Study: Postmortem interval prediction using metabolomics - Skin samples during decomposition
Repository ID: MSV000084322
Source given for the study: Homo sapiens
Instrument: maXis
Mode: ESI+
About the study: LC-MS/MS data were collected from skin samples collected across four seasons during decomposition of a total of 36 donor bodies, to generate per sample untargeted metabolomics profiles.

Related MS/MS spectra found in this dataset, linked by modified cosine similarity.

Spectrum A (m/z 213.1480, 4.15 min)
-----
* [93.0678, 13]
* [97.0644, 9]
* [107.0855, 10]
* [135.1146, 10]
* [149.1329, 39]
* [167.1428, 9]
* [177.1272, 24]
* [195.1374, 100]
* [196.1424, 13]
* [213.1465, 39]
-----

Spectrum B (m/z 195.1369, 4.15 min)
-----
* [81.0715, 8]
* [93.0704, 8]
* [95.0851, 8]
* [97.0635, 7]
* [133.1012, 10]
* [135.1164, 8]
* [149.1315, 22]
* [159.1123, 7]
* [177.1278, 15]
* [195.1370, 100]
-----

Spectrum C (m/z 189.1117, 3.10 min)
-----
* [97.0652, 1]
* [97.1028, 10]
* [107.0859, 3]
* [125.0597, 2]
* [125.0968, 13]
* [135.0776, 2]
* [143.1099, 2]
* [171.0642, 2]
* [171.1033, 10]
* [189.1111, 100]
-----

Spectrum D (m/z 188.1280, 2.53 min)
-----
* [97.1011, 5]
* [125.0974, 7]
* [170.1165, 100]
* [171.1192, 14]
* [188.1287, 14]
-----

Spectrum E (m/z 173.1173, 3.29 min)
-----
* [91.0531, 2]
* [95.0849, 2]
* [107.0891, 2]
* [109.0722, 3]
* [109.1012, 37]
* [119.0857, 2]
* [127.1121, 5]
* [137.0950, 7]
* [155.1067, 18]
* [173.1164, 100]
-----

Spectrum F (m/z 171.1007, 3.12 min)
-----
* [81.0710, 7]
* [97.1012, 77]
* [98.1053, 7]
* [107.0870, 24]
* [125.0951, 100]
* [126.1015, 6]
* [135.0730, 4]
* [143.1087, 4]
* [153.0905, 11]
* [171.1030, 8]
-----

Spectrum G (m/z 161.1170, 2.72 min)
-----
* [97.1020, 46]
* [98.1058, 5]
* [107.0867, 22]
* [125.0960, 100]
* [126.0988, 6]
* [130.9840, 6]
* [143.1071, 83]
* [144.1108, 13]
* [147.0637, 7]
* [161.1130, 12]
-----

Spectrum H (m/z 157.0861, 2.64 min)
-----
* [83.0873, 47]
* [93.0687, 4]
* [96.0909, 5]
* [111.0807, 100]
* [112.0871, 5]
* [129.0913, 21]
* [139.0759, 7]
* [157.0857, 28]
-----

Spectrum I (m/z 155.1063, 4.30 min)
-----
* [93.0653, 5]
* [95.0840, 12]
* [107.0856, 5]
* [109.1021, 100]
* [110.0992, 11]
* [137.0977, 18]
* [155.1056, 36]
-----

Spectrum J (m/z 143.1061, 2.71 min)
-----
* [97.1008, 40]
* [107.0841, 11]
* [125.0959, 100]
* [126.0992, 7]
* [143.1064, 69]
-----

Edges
C - G: 27.9947 (+CO)
D - G: 27.0110 (+CHN)
D - J: 45.0219 (+CH3NO)
F - J: 27.9947 (+CO)
I - J: 12.0003 (+C)
F - H: 14.0146 (+CH2)
E - I: 18.0110 (+H2O)
A - E: 40.0306 (+C3H4)
A - B: 18.0111 (+H2O)

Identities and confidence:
C: C9H16O4, seen as [M+H]+. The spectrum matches Azelaic acid, O=C(O)CCCCCCCC(=O)O (MSI level 2). In shorthand, FA 9:1;O2.
G: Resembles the [M+H]+ spectrum of Azelaic acid (O=C(O)CCCCCCCC(=O)O, m/z 189.1121); the precursor differs by -CO. So [M+H]+ of C8H16O3. The scaffold is a hypothesis.
D: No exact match. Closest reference: Azelaic acid, O=C(O)CCCCCCCC(=O)O ([M+H]+ 189.1121), shifted by -0.9840 (+HN -O). That gives C9H17NO3 ([M+H]+). Reads as O replaced by NH (such as acid to amide). The scaffold is a hypothesis.
J: Ion C8H15O2+, likely [M+H]+ of C8H14O2; structure open.
F: Ion formula C9H15O3+; adduct and structure open.
I: Ion C9H15O2+, likely [M+H]+ of C9H14O2; structure open.
H: Peaks explained: 139.0759 C8H11O2+, 129.0913 C7H13O2+, 111.0807 C7H11O+, 83.0873 C6H11+. Ion formula C8H13O3+; adduct and structure open.
E: Ion formula C9H17O3+; adduct and structure open.
A: Ion C12H21O3+, likely [M+H]+ of C12H20O3; structure open.
B: Ion formula C12H19O2+; adduct and structure open.
